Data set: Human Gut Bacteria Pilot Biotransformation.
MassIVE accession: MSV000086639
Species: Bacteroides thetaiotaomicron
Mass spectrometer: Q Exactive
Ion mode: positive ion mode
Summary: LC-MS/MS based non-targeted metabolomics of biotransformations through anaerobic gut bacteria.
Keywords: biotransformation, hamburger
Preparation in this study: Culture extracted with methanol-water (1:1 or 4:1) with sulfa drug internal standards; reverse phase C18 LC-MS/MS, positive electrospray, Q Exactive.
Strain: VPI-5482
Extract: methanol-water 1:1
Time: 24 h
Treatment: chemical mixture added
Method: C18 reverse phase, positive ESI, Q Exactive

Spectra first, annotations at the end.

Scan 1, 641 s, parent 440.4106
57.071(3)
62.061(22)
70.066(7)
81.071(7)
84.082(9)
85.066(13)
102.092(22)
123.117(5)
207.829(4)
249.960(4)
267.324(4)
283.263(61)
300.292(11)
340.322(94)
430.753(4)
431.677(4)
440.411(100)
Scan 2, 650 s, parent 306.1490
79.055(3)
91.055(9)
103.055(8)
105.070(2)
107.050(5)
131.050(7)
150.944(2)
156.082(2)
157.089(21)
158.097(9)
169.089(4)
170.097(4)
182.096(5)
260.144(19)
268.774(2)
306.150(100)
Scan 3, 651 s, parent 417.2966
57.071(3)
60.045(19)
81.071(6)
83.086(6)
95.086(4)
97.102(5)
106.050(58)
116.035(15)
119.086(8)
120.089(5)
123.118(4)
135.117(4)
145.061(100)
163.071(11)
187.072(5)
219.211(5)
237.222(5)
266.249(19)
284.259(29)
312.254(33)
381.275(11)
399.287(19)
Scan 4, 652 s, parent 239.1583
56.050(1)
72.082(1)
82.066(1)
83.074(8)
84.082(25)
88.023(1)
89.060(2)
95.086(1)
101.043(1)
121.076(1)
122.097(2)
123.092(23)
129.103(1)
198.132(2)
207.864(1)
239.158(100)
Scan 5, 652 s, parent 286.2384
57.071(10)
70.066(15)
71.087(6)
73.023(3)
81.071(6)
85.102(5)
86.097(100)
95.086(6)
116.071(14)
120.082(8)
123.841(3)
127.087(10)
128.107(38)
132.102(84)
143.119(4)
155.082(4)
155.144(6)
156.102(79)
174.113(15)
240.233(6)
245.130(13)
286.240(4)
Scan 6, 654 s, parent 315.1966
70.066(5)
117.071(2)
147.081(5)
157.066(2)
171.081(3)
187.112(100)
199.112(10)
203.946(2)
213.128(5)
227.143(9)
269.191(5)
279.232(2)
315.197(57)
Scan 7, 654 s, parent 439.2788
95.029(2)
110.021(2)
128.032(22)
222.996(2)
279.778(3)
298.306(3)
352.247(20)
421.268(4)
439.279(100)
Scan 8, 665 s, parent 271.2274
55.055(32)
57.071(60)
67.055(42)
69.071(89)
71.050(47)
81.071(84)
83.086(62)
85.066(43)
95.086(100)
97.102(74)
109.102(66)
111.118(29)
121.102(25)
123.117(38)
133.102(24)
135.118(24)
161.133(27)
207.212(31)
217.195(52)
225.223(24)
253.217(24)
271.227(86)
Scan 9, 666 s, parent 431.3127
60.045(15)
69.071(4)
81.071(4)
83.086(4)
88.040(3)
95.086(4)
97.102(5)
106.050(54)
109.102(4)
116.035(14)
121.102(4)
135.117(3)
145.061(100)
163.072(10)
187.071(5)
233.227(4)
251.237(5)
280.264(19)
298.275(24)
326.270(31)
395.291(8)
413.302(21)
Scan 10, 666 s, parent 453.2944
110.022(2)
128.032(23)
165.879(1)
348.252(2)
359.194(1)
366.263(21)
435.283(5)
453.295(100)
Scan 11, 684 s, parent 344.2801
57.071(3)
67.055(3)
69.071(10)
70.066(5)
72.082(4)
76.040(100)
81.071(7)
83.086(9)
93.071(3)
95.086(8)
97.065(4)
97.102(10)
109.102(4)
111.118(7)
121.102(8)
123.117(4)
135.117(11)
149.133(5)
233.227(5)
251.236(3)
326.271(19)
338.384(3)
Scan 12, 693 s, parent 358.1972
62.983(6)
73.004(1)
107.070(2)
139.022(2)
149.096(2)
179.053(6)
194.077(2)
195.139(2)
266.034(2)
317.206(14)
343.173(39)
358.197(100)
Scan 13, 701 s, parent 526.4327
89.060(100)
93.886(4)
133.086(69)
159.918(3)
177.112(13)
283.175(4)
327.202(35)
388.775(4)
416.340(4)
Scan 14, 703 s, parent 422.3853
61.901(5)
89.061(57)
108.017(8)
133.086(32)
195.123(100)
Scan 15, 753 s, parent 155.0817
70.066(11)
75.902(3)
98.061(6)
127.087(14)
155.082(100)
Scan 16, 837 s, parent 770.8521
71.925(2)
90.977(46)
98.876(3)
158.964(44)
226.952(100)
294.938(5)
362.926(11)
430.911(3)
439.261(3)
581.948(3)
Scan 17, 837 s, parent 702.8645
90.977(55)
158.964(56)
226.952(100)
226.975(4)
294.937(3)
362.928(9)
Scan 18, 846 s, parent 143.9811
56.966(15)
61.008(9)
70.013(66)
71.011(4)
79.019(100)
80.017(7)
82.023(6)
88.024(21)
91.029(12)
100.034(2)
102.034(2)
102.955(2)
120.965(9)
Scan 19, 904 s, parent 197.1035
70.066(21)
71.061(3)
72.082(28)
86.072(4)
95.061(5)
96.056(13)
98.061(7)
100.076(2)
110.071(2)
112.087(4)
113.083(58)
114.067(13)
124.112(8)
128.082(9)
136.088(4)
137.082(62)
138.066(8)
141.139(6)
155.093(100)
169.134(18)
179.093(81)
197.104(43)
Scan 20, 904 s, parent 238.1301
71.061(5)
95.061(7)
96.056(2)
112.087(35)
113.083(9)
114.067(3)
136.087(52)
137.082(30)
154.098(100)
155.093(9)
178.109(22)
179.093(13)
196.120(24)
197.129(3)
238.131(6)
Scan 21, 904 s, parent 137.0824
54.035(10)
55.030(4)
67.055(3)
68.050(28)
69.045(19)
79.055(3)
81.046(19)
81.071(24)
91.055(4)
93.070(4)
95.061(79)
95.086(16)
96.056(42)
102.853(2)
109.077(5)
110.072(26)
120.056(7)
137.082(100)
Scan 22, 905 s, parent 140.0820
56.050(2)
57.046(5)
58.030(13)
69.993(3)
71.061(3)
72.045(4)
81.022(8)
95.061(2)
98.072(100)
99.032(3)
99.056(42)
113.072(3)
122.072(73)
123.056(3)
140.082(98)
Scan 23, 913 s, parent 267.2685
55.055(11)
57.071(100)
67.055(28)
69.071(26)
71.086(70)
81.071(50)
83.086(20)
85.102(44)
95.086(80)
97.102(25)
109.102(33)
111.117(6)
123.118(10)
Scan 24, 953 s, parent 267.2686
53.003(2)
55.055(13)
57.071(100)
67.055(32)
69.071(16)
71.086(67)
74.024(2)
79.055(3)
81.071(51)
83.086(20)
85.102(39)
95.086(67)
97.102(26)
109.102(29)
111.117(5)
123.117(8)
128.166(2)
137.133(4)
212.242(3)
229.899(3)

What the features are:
1 (440.4106): C27H54NO3+; most likely C27H53NO3 as [M+H]+. No structure assigned. (p = 0.98).
Fragment ions: 62.061: C2H8NO+; 70.066: C4H8N+; 81.071: C6H9+; 84.082: C5H10N+; 85.066: C5H9O+; 102.092: C5H12NO+; 123.117: C9H15+; 283.263: C18H35O2+; 340.322: C21H42NO2+; 440.411: precursor
Possible structures for C27H53NO3 [M+H]+ (probability): CCCCCCCCCCCCCCCC(=O)OCCN1C(C)(C)CC(O)CC1(C)C (in silico), p=0.20; none of these, p=0.80
2 (306.1490): C20H20NO2+; most likely C20H19NO2 as [M+H]+. No structure assigned. (p = 0.98).
Fragment ions: 79.055: C6H7+; 91.055: C7H7+; 103.055: C8H7+; 105.070: C8H9+; 107.050: C7H7O+; 131.050: C9H7O+; 156.082: C11H10N+; 157.089: C11H11N+•; 158.097: C11H12N+; 169.089: C12H11N+•; 170.097: C12H12N+; 182.096: C13H12N+; 260.144: C19H18N+; 306.150: precursor
Possible structures for C20H19NO2 [M+H]+ (probability): 2-(2-methyl-5-phenylpyrrol-1-yl)-3-phenylpropanoic acid, Cc1ccc(-c2ccccc2)n1C(Cc1ccccc1)C(=O)O, p=0.45; none of these, p=0.55
3 (417.2966): C21H41N2O6+; most likely C21H40N2O6 as [M+H]+. No structure assigned. (p = 0.99).
Fragment ions: 60.045: C2H6NO+; 81.071: C6H9+; 83.086: C6H11+; 95.086: C7H11+; 97.102: C7H13+; 106.050: C3H8NO3+; 116.035: C4H6NO3+; 119.086: C9H11+; 135.117: C10H15+; 145.061: C5H9N2O3+; 163.071: C5H11N2O4+; 187.072: C7H11N2O4+; 219.211: C16H27+; 237.222: C16H29O+; 266.249: C17H32NO+; 284.259: C17H34NO2+; 312.254: C18H34NO3+; 381.275: C21H37N2O4+; 399.287: C21H39N2O5+
Possible structures for C21H40N2O6 [M+H]+ (probability): CCCCCCCCCCCCCC(O)CC(=O)NCC(=O)NC(CO)C(=O)O (in silico), p=0.15; CC(C)CCCCCCCCCCC(O)CC(=O)NCC(=O)NC(CO)C(=O)O (in silico), p=0.06; none of these, p=0.79
4 (239.1583): Ion C13H23N2S+; neutral C13H22N2S, RDBE 4; structure open.
Fragment ions: 56.050: C3H6N+; 72.082: C4H10N+; 82.066: C5H8N+; 84.082: C5H10N+; 88.023: C3H6NS+; 95.086: C7H11+; 121.076: C7H9N2+; 122.097: C8H12N+; 123.092: C7H11N2+; 198.132: C11H20NS+; 239.158: precursor
5 (286.2384): C16H32NO3+; most likely C16H31NO3 as [M+H]+. No structure assigned. Class: Carboxylic acids and derivatives.
Fragment ions: 57.071: C4H9+; 70.066: C4H8N+; 71.087: C5H11+; 81.071: C6H9+; 85.102: C6H13+; 86.097: C5H12N+; 95.086: C7H11+; 116.071: C5H10NO2+; 120.082: C8H10N+; 128.107: C7H14NO+; 132.102: C6H14NO2+; 155.144: C10H19O+; 156.102: C8H14NO2+; 174.113: C8H16NO3+; 240.233: C15H30NO+; 286.240: precursor
Possible structures for C16H31NO3 [M+H]+ (probability): Leu-C10:0, CCCCCCCCCC(=O)NC(CC(C)C)C(=O)O, p=0.41; none of these, p=0.59
6 (315.1966): Level 2: 1,4a-dimethyl-9-oxo-7-propan-2-yl-3,4,10,10a-tetrahydro-2H-phenanthrene-1-carboxylic acid | C20H26O3 | [M+H]+ | CC(C)c1ccc2c(c1)C(=O)CC1C(C)(C(=O)O)CCCC21C.
Fragment ions: 147.081: C10H11O+; 171.081: C12H11O+; 187.112: C13H15O+; 199.112: C14H15O+; 213.128: C15H17O+; 227.143: C16H19O+; 269.191: C19H25O+; 315.197: precursor
7 (439.2788): C21H40N2NaO6+; most likely C21H40N2O6 as [M+Na]+. No structure assigned.
Fragment ions: 110.021: C3H5NNaO2+; 128.032: C3H7NNaO3+; 352.247: C18H35NNaO4+; 421.268: C21H38N2NaO5+; 439.279: precursor
Possible structures for C21H40N2O6 [M+Na]+ (probability): CCCCCCCCCCCCCC(O)CC(=O)NCC(=O)NC(CO)C(=O)O (in silico), p=0.07; CC(C)CCCCCCCCCCC(O)CC(=O)NCC(=O)NC(CO)C(=O)O (in silico), p=0.05; none of these, p=0.88
8 (271.2274): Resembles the [M+H]+ spectrum of FA 18:2;O (m/z 297.2424); the precursor differs by -C2H2. Formula C16H30O3, [M+H]+. Suggests C2H2 fewer. The link is tentative.
Fragment ions: 55.055: C4H7+; 57.071: C4H9+; 67.055: C5H7+; 69.071: C5H9+; 71.050: C4H7O+; 81.071: C6H9+; 83.086: C6H11+; 85.066: C5H9O+; 95.086: C7H11+; 97.102: C7H13+; 109.102: C8H13+; 111.118: C8H15+; 121.102: C9H13+; 123.117: C9H15+; 133.102: C10H13+; 135.118: C10H15+; 217.195: C16H25+; 253.217: C16H29O2+; 271.227: precursor
9 (431.3127): C22H43N2O6+; most likely C22H42N2O6 as [M+H]+. No structure assigned. Class: Carboxylic acids and derivatives.
Fragment ions: 60.045: C2H6NO+; 81.071: C6H9+; 83.086: C6H11+; 97.102: C7H13+; 106.050: C3H8NO3+; 116.035: C4H6NO3+; 121.102: C9H13+; 145.061: C5H9N2O3+; 163.072: C5H11N2O4+; 187.071: C7H11N2O4+; 251.237: C17H31O+; 280.264: C18H34NO+; 298.275: C18H36NO2+; 326.270: C19H36NO3+; 395.291: C22H39N2O4+; 413.302: C22H41N2O5+
Possible structures for C22H42N2O6 [M+H]+ (probability): N-3-hydroxy-13-methyl-hexadecanoyl glycyl-serine, CC(C)CCCCCCCCCCCC(O)CC(=O)NCC(=O)NC(CO)C(=O)O, p=0.30; CCCCCCCCCCCCCCC(O)CC(=O)NCC(=O)NC(CO)C(=O)O (in silico), p=0.03; CCCC(C)CCCCCCCCCC(O)CC(=O)NCC(=O)NC(CO)C(=O)O, p=0.03; none of these, p=0.64
10 (453.2944): C22H42N2NaO6+; most likely C22H42N2O6 as [M+Na]+. No structure assigned.
Fragment ions: 110.022: C3H5NNaO2+; 128.032: C3H7NNaO3+; 348.252: C19H35NNaO3+; 366.263: C19H37NNaO4+; 435.283: C22H40N2NaO5+; 453.295: precursor
Possible structures for C22H42N2O6 [M+Na]+ (probability): N-3-hydroxy-13-methyl-hexadecanoyl glycyl-serine, CC(C)CCCCCCCCCCCC(O)CC(=O)NCC(=O)NC(CO)C(=O)O, p=0.44; CCCCCCCCCCCCCCC(O)CC(=O)NCC(=O)NC(CO)C(=O)O (in silico), p=0.05; none of these, p=0.51
11 (344.2801): Composition C19H38NO4+; not identified further.
Fragment ions: 69.071: C5H9+; 70.066: C4H8N+; 72.082: C4H10N+; 76.040: C2H6NO2+; 81.071: C6H9+; 83.086: C6H11+; 95.086: C7H11+; 97.065: C6H9O+; 97.102: C7H13+; 111.118: C8H15+; 121.102: C9H13+; 135.117: C10H15+; 149.133: C11H17+; 233.227: C17H29+; 326.271: C19H36NO3+
12 (358.1972): No confident match or formula.
13 (526.4327): C27H60NO8+; most likely C27H56O8 as [M+NH4]+. No structure assigned. (p = 0.98).
Fragment ions: 283.175: C12H27O7+; 327.202: C14H31O8+
Possible structures for C27H56O8 [M+NH4]+ (probability): CCCCCCCCCCCCCOCCOCCOCCOCCOCCOCCOCCO, p=0.19; CCCCCCCCCCCC(C)OCCOCCOCCOCCOCCOCCOCCO (in silico), p=0.10; none of these, p=0.71
14 (422.3853): C23H52NO5+; most likely C23H48O5 as [M+NH4]+. No structure assigned.
Fragment ions: 195.123: C8H19O5+
Possible structures for C23H48O5 [M+NH4]+ (probability): 2-[2-[2-(2-pentadecoxyethoxy)ethoxy]ethoxy]ethanol, CCCCCCCCCCCCCCCOCCOCCOCCOCCO, p=0.48; none of these, p=0.52
15 (155.0817): C7H11N2O2+; most likely C7H10N2O2 as [M+H]+. No structure assigned. Class: Carboxylic acids and derivatives. (p = 0.94).
Fragment ions: 70.066: C4H8N+; 98.061: C5H8NO+; 127.087: C6H11N2O+; 155.082: precursor
Possible structures (probability): Cyclo-prolylglycine, O=C1NCC(=O)N2CCCC12 as [M+H]+, p=0.41; Glycyl-L-proline, NCC(=O)N1CCCC1C(=O)O as [M+H-H2O]+, p=0.09; 3-prop-1-en-2-ylpiperazine-2,5-dione, C=C(C)C1NC(=O)CNC1=O as [M+H]+, p=0.06; none of these, p=0.44
16 (770.8521): Unknown.
17 (702.8645): No confident match or formula.
18 (143.9811): No annotation.
19 (197.1035): C8H13N4O2+; most likely C8H12N4O2 as [M+H]+. No structure assigned.
Fragment ions: 70.066: C4H8N+; 72.082: C4H10N+; 95.061: C5H7N2+; 96.056: C4H6N3+; 98.061: C5H8NO+; 113.083: C4H9N4+; 114.067: C4H8N3O+; 128.082: C5H10N3O+; 137.082: C6H9N4+; 138.066: C6H8N3O+; 155.093: C6H11N4O+; 179.093: C8H11N4O+; 197.104: precursor
20 (238.1301): Composition C10H16N5O2+; not identified further. Another ion of the same compound would help confirm this. (p = 0.97).
Fragment ions: 71.061: C3H7N2+; 95.061: C5H7N2+; 112.087: C5H10N3+; 113.083: C4H9N4+; 136.087: C7H10N3+; 137.082: C6H9N4+; 154.098: C7H12N3O+; 155.093: C6H11N4O+; 178.109: C8H12N5+; 179.093: C8H11N4O+; 196.120: C8H14N5O+; 238.131: precursor
21 (137.0824): Composition C6H9N4+; not identified further.
Fragment ions: 54.035: C3H4N+; 55.030: C2H3N2+; 68.050: C4H6N+; 69.045: C3H5N2+; 81.046: C4H5N2+; 95.061: C5H7N2+; 96.056: C4H6N3+; 110.072: C5H8N3+; 120.056: C6H6N3+; 137.082: precursor
22 (140.0820): Composition C6H10N3O+; not identified further. Class: Organonitrogen compounds. (p = 1.00).
Fragment ions: 57.046: C2H5N2+; 58.030: C2H4NO+; 72.045: C3H6NO+; 98.072: C4H8N3+; 99.056: C4H7N2O+; 122.072: C6H8N3+; 140.082: precursor
23 (267.2685): Composition C18H35O+; not identified further. Class: Fatty Acyls.
Fragment ions: 55.055: C4H7+; 57.071: C4H9+; 67.055: C5H7+; 69.071: C5H9+; 71.086: C5H11+; 81.071: C6H9+; 83.086: C6H11+; 85.102: C6H13+; 95.086: C7H11+; 97.102: C7H13+; 109.102: C8H13+; 111.117: C8H15+; 123.118: C9H15+
24 (267.2686): Composition C18H35O+; not identified further. (p = 1.00).
Fragment ions: 55.055: C4H7+; 57.071: C4H9+; 67.055: C5H7+; 69.071: C5H9+; 71.086: C5H11+; 81.071: C6H9+; 83.086: C6H11+; 85.102: C6H13+; 95.086: C7H11+; 97.102: C7H13+; 109.102: C8H13+; 111.117: C8H15+; 123.117: C9H15+; 137.133: C10H17+
